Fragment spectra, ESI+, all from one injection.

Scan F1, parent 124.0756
strong (>30%): 124.0756 [precursor]
medium (5-30%): 56.0498 [C3H6N+ (loss of C4H4O)] 96.0443 [C5H6NO+ (loss of C2H4)] 96.0807 [C6H10N+ (loss of CO)]
weak (<5%): 54.0341 [C3H4N+ (loss of C4H6O)] 68.0495 [C4H6N+ (loss of C3H4O)] 78.0175 96.0554 101.0251 119.0363
Call: Ion C7H10NO+, likely [M+H]+ of C7H9NO; structure open. Eluted at 423 s.
Ranked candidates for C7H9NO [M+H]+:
  1-Ethyl-1H-pyrrole-2-carbaldehyde, CCn1cccc1C=O 38%
  not listed 62%

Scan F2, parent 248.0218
strong (>30%): 168.0654 [C8H10NO3+ (loss of SO3)]
medium (5-30%): 108.0443 [C6H6NO+] 126.0549 [C6H8NO2+] 248.0220 [precursor]
weak (<5%): 125.0470 167.0575
Call: Ion C8H10NO6S+, likely [M+H]+ of C8H9NO6S; structure open. Eluted at 428 s.
Ranked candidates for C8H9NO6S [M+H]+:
  (5-acetamido-2-hydroxyphenyl) hydrogen sulfate, CC(=O)Nc1ccc(O)c(OS(=O)(=O)O)c1 30%
  CC(=O)Nc1ccc(OS(=O)(=O)O)c(O)c1 (in silico) 8%
  4-(acetylamino)-3-hydroxyphenyl hydrogen sulfate, CC(=O)Nc1ccc(OS(=O)(=O)O)cc1O 5%
  not listed 57%

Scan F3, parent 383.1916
strong (>30%): 286.1396 [C12H20N3O5+ (loss of C5H7NO)] 383.1914 [precursor]
medium (5-30%): 70.0651 [C4H8N+] 116.0704 [C5H10NO2+] 171.0764 [C7H11N2O3+] 173.0923 [C7H13N2O3+] 207.1130 [C11H15N2O2+] 303.0939
weak (<5%): 211.1064 251.0879
Call: Ion C17H27N4O6+, likely [M+H]+ of C17H26N4O6; structure open. Eluted at 422 s.
Ranked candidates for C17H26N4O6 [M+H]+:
  O=C(O)C1CCCN1C(=O)CNC(=O)C1CC(O)CN1C(=O)C1CCCN1 (in silico) 20%
  not listed 80%

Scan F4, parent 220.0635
strong (>30%): 88.0393 [C3H6NO2+] 130.0499 [C5H8NO3+ (loss of C3H6OS)]
medium (5-30%): 84.0443 [C4H6NO+] 112.0391 [C5H6NO2+] 126.0223 [C2H8NO3S+ (loss of C6H6O)] 140.0704 [C7H10NO2+ (loss of CH4O2S)] 174.0582 [C7H12NO2S+ (loss of CH2O2)] 220.0633 [precursor]
weak (<5%): 174.1486 178.0532
Call: The ion is C8H14NO4S+. Likely class: Carboxylic acids and derivatives. Eluted at 411 s.

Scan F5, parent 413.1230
strong (>30%): 136.0617 [C5H6N5+]
medium (5-30%): 97.0283 [C5H5O2+] 130.0498 [C5H8NO3+] 162.0217 [C5H8NO3S+] 200.0374 [C8H10NO3S+] 218.0479 [C8H12NO4S+]
weak (<5%): 164.0374 242.0477 [C10H12NO4S+] 260.0581 413.1224 [precursor]
Call: Ion C15H21N6O6S+, likely [M+H]+ of C15H20N6O6S; structure open. Eluted at 423 s.
Ranked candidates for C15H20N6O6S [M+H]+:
  CC(=O)NC(CSCC1OC(n2cnc3c(N)ncnc32)C(O)C1O)C(=O)O (in silico) 22%
  not listed 78%

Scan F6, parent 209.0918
strong (>30%): 70.0652 [C4H8N+] 181.0970 [C9H13N2O2+ (loss of CO)] 209.0917 [precursor]
medium (5-30%): 84.0444 [C4H6NO+] 148.1119 160.0391 [C9H6NO2+ (loss of CH7NO)] 191.0814 [C10H11N2O2+ (loss of H2O)]
weak (<5%): 84.0808 [C5H10N+] 163.0497 163.0863
Call: The ion is C10H13N2O3+. Eluted at 420 s.
Ranked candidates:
  1,7-diazatricyclo[7.3.0.03,7]dodecane-2,6,8-trione, O=C1C2CCC(=O)N2C(=O)C2CCCN12 as [M+H]+ 21%
  Cyclo(Pro-Glu), O=C(O)CCC1NC(=O)C2CCCN2C1=O as [M+H-H2O]+ 10%
  PyroGlu-Pro, O=C1CCC(C(=O)N2CCCC2C(=O)O)N1 as [M+H-H2O]+ 6%
  not listed 63%

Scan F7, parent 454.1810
strong (>30%): 156.0807 [C11H10N+] 183.0915 [C12H11N2+] 316.1288 [C16H18N3O4+]
medium (5-30%): 144.0806 [C10H10N+] 258.1121 [C15H16NO3+] 275.1025 [C14H15N2O4+] 276.1227 [C15H18NO4+] 294.1327 [C15H20NO5+] 418.1598 [C20H24N3O7+ (loss of 2 H2O)] 454.1801 [precursor]
Call: Ion C20H28N3O9+, likely [M+H]+ of C20H27N3O9; structure open. Eluted at 413 s.

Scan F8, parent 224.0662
strong (>30%): 128.0453 [C4H6N3O2+ (loss of C5H4O2)]
medium (5-30%): 57.0338 [C3H5O+] 97.0283 [C5H5O2+] 110.0348 [C4H4N3O+] 146.0599 206.0809 224.0662 [precursor]
weak (<5%): 67.0179 [C4H3O+] 136.0504 [C6H6N3O+ (loss of C3H4O3)] 182.0559 [C7H8N3O3+ (loss of C2H2O)]
Call: The ion is C9H10N3O4+. Eluted at 422 s.

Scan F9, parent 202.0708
strong (>30%): 109.0283 [C6H5O2+ (loss of C2H7NO3)] 127.0389 [C6H7O3+ (loss of C2H5NO2)]
medium (5-30%): 84.0444 [C4H6NO+] 114.0372 145.0494 [C6H9O4+ (loss of C2H3NO)] 156.0654 [C7H10NO3+ (loss of CH2O2)] 184.0603 [C8H10NO4+ (loss of H2O)] 202.0711 [precursor]
weak (<5%): 81.0335 [C5H5O+] 81.0573
Call: The ion is C8H12NO5+. Eluted at 413 s.

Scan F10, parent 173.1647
strong (>30%): 86.0963 [C5H12N+ (loss of C4H9NO)] 114.0913 [C6H12NO+ (loss of C3H9N)] 156.1382 [C9H18NO+ (loss of NH3)] 173.1648 [precursor]
medium (5-30%): 71.0491 [C4H7O+] 72.0808 [C4H10N+] 100.0756 [C5H10NO+ (loss of C4H11N)] 103.1229 [C5H15N2+ (loss of C4H6O)] 131.1178 [C6H15N2O+ (loss of C3H6)]
weak (<5%): 127.0389
Call: Ion C9H21N2O+, likely [M+H]+ of C9H20N2O; structure open. Eluted at 429 s.
Ranked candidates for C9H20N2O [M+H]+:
  N-(5-aminopentyl)butanamide, CCCC(=O)NCCCCCN (in silico) 10%
  N-(5-aminopentyl)-2-methylpropanamide, CC(C)C(=O)NCCCCCN 9%
  not listed 81%

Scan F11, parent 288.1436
strong (>30%): 85.0284 [C4H5O2+] 288.1439 [precursor]
medium (5-30%): 60.0810 [C3H10N+] 109.0284 [C6H5O2+] 127.0389 [C6H7O3+] 229.0705 [C10H13O6+ (loss of C3H9N)]
weak (<5%): 144.1018 [C7H14NO2+] 145.0495 [C6H9O4+]
Call: The ion is C13H22NO6+. Eluted at 415 s.

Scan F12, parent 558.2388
strong (>30%): 126.0548 [C6H8NO2+] 186.0760 [C8H12NO4+] 204.0865 [C8H14NO5+]
medium (5-30%): 138.0549 [C7H8NO2+] 144.0654 [C6H10NO3+] 168.0653 [C8H10NO3+]
weak (<5%): 60.0446 [C2H6NO+] 75.0440 84.0442 350.1441
Call: The ion is C22H40NO15+. Eluted at 426 s.

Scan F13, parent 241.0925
strong (>30%): 110.0348 [C4H4N3O+] 127.0614 [C4H7N4O+] 128.0453 [C4H6N3O2+]
medium (5-30%): 57.0338 [C3H5O+] 97.0282 [C5H5O2+] 101.0709 [C4H9N2O+] 112.0214 206.0558 [C9H8N3O3+ (loss of H2O + NH3)] 224.0663 [C9H10N3O4+ (loss of NH3)] 241.0928 [precursor]
Call: The ion is C9H13N4O4+. Eluted at 421 s.

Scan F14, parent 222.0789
strong (>30%): 88.0392 [C3H6NO2+] 130.0498 [C5H8NO3+ (loss of C3H8OS)]
medium (5-30%): 83.0491 [C5H7O+] 84.0443 [C4H6NO+] 133.0316 [C5H9O2S+ (loss of C3H7NO2)] 139.1228 180.0693 [C6H14NO3S+ (loss of C2H2O)] 205.0523 [C8H13O4S+ (loss of NH3)] 205.0694 222.0759
Call: The ion is C8H16NO4S+. Likely class: Carboxylic acids and derivatives. Eluted at 427 s.

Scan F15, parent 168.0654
strong (>30%): 122.0599 [C7H8NO+ (loss of CH2O2)] 150.0549 [C8H8NO2+ (loss of H2O)]
medium (5-30%): 104.0492 [C7H6N+ (loss of CH2O2 + H2O)] 125.0536 143.0651 151.0753
weak (<5%): 116.9661 122.0961 126.0549 140.0710 [C7H10NO2+ (loss of CO)]
Call: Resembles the [M+H]+ spectrum of DIBOA (O=C1C(O)Oc2ccccc2N1O, m/z 182.0448); the precursor differs by +H2 -O. (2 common, 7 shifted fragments) Likely C8H9NO3, observed as [M+H]+. The link is tentative. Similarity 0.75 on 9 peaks. Eluted at 412 s.

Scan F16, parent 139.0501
strong (>30%): 95.0603 [C5H7N2+ (loss of CO2)] 111.0440 139.0501 [precursor]
medium (5-30%): 111.0552 [C5H7N2O+ (loss of CO)]
weak (<5%): 65.0387 [C5H5+ (loss of CH2N2O2)] 93.0335 121.0285
Call: Ion C6H7N2O2+, likely [M+H]+ of C6H6N2O2; structure open. Eluted at 411 s.

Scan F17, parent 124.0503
strong (>30%): 69.0447 [C3H5N2+ (loss of C2HNO)] 96.0444 96.0555 [C4H6N3+ (loss of CO)] 124.0504 [precursor]
medium (5-30%): 68.0497 [C4H6N+ (loss of CN2O)] 81.0334 96.0808
weak (<5%): 82.0651 92.0803 101.0253
Call: The ion is C5H6N3O+. Eluted at 419 s.

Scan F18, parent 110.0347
strong (>30%): 110.0348 [precursor]
medium (5-30%): 55.0294 [C2H3N2+ (loss of C2HNO)] 82.0399 [C3H4N3+ (loss of CO)]
weak (<5%): 82.0650 83.0239 [C3H3N2O+ (loss of HCN)] 100.0244 105.0032
Call: The ion is C4H4N3O+. Eluted at 425 s.

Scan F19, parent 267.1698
strong (>30%): 100.0756 [C5H10NO+] 169.1333 [C9H17N2O+ (loss of C5H6O2)] 267.1698 [precursor]
medium (5-30%): 168.1016 [C9H14NO2+ (loss of C5H9NO)]
weak (<5%): 117.1019 151.0753 [C9H11O2+] 250.1431 [C14H20NO3+ (loss of NH3)]
Call: Ion C14H23N2O3+, likely [M+H]+ of C14H22N2O3; structure open. Eluted at 413 s.

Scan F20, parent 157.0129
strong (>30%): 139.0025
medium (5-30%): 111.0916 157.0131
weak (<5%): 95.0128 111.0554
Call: The ion is C6H5O5+. Eluted at 421 s.

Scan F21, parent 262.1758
strong (>30%): 85.0284 [C4H5O2+]
medium (5-30%): 60.0810 [C3H10N+] 101.0597 [C5H9O2+] 103.0390 [C4H7O3+] 112.0758 [C6H10NO+] 145.0494 [C6H9O4+] 158.0636 172.0969 [C8H14NO3+ (loss of C3H10N2O)] 185.0814 203.0917
Call: The ion is C11H24N3O4+. This ion alone may not settle the call. Eluted at 418 s.

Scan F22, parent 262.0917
strong (>30%): 116.0705 [C5H10NO2+] 144.0654 [C6H10NO3+]
medium (5-30%): 98.0600 [C5H8NO+] 101.0232 [C4H5O3+] 162.0761 [C6H12NO4+] 180.0653 [C9H10NO3+ (loss of CH6O4)] 198.0760 [C9H12NO4+ (loss of CH2O2 + H2O)] 216.0864 [C9H14NO5+ (loss of CH2O2)] 244.0813 [C10H14NO6+ (loss of H2O)]
weak (<5%): 173.0457
Call: The ion is C10H16NO7+. Eluted at 425 s.

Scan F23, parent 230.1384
strong (>30%): 150.0549 [C8H8NO2+ (loss of C3H12O2)] 184.0967 [C9H14NO3+ (loss of C2H6O)]
medium (5-30%): 72.0808 [C4H10N+] 85.0283 [C4H5O2+] 171.0652 [C8H11O4+ (loss of C3H9N)] 230.1385 [precursor]
weak (<5%): 55.0544 98.0601 166.0858 212.0912
Call: The ion is C11H20NO4+. Eluted at 423 s.

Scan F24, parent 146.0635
strong (>30%): 55.0545 [C4H7+ (loss of C2H5NOS)] 61.0108 [C2H5S+ (loss of C4H7NO)] 82.0651 [C5H8N+ (loss of CH4OS)] 87.0262 [C4H7S+ (loss of C2H5NO)] 98.0600 [C5H8NO+ (loss of CH4S)] 101.0419 [C5H9S+ (loss of CH3NO)] 146.0630 [precursor]
medium (5-30%): 65.0057 [CH5OS+ (loss of C5H7N)] 75.0263 [C3H7S+ (loss of C3H5NO)] 129.0368 [C6H9OS+ (loss of NH3)]
Call: The ion is C6H12NOS+. Eluted at 420 s.

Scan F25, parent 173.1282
strong (>30%): 114.0913 [C6H12NO+ (*CCCCNC(C)=O)] 131.1178 [C6H15N2O+ (loss of C2H2O)]
medium (5-30%): 72.0808 [C4H10N+] 113.1073 [C6H13N2+ (loss of C2H4O2)] 173.1284 [precursor]
weak (<5%): 72.0443 [C3H6NO+]
Call: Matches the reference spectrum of N-(4-acetamidobutyl)acetamide. Formula C8H16N2O2, ion [M+H]+, structure CC(=O)NCCCCNC(C)=O. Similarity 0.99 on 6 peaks. Eluted at 426 s.

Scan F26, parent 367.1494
strong (>30%): 144.0807 [C10H10N+] 188.0704 [C11H10NO2+] 229.0969 [C13H13N2O2+] 230.0809 [C13H12NO3+] 247.1073 [C13H15N2O3+] 332.1122 [C17H18NO6+ (loss of H2O + NH3)] 367.1494 [precursor]
medium (5-30%): 202.0861 [C12H12NO2+] 258.1121 [C15H16NO3+] 350.1229 [C17H20NO7+ (loss of NH3)]
Call: The ion is C17H23N2O7+. Eluted at 423 s.

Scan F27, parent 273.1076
strong (>30%): 130.0499 [C5H8NO3+] 144.0654 [C6H10NO3+]
medium (5-30%): 84.0442 [C4H6NO+] 84.0807 [C5H10N+] 98.0601 [C5H8NO+] 126.0549 [C6H8NO2+] 129.0657 [C5H9N2O2+] 210.0753 [C10H12NO4+ (loss of CH5NO2)] 245.0587 255.0432
Call: Ion C11H17N2O6+, likely [M+H]+ of C11H16N2O6; structure open. Eluted at 418 s.
Ranked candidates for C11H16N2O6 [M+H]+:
  NC(=O)CCC(NC(=O)C=CCCC(=O)O)C(=O)O (in silico) 16%
  CC#CC(O)C(NC(=O)CCC(N)C(=O)O)C(=O)O 7%
  not listed 77%

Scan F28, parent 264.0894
strong (>30%): 83.0491 [C5H7O+] 122.0270 [C3H8NO2S+] 130.0499 [C5H8NO3+] 205.0528 [C8H13O4S+ (loss of C2H5NO)] 222.0790 [C8H16NO4S+ (loss of C2H2O)]
medium (5-30%): 120.0477 [C4H10NOS+] 162.0219 [C5H8NO3S+] 164.0376 [C5H10NO3S+] 176.0741 [C7H14NO2S+ (loss of C3H4O3)] 218.0847 [C9H16NO3S+ (loss of CH2O2)]
Call: Ion C10H18NO5S+, likely [M+H]+ of C10H17NO5S; structure open. Eluted at 429 s.

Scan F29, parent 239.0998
strong (>30%): 239.0999 [precursor]
medium (5-30%): 151.0842 [C6H12N2NaO+ (loss of C3H4O3)] 194.0423 [C7H9NNaO4+ (loss of C2H7N)]
weak (<5%): 152.0318 [C5H7NNaO3+ (loss of C4H9NO)] 152.0684 [C6H11NNaO2+ (loss of C3H5NO2)] 179.0789 [C7H12N2NaO2+ (loss of C2H4O2)] 197.0897 [C7H14N2NaO3+ (loss of C2H2O)] 221.0900 [C9H14N2NaO3+ (loss of H2O)]
Call: Ion C9H16N2NaO4+, likely [M+Na]+ of C9H16N2O4; structure open. Eluted at 420 s.
Ranked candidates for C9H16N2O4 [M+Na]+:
  N-acetyltheanine, CCNC(=O)CCC(NC(C)=O)C(=O)O 18%
  not listed 82%

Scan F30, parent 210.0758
strong (>30%): 166.0862 [C9H12NO2+ (loss of CO2)] 182.0811 [C9H12NO3+ (loss of CO)] 210.0759 [precursor]
medium (5-30%): 94.0650 [C6H8N+] 106.0649 [C7H8N+] 122.0600 [C7H8NO+ (loss of C3H4O3)] 148.0755 [C9H10NO+ (loss of CH2O3)] 150.0549 [C8H8NO2+ (loss of C2H4O2)] 164.0704 [C9H10NO2+ (loss of CH2O2)] 192.0651 [C10H10NO3+ (loss of H2O)]
Call: The ion is C10H12NO4+. Eluted at 417 s.

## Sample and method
Source: Homo sapiens
Preparation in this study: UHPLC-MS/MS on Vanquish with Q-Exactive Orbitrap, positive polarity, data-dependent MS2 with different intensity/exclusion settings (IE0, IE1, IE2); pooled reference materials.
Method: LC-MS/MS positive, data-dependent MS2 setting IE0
Material: urine
Treatment: smokers
Data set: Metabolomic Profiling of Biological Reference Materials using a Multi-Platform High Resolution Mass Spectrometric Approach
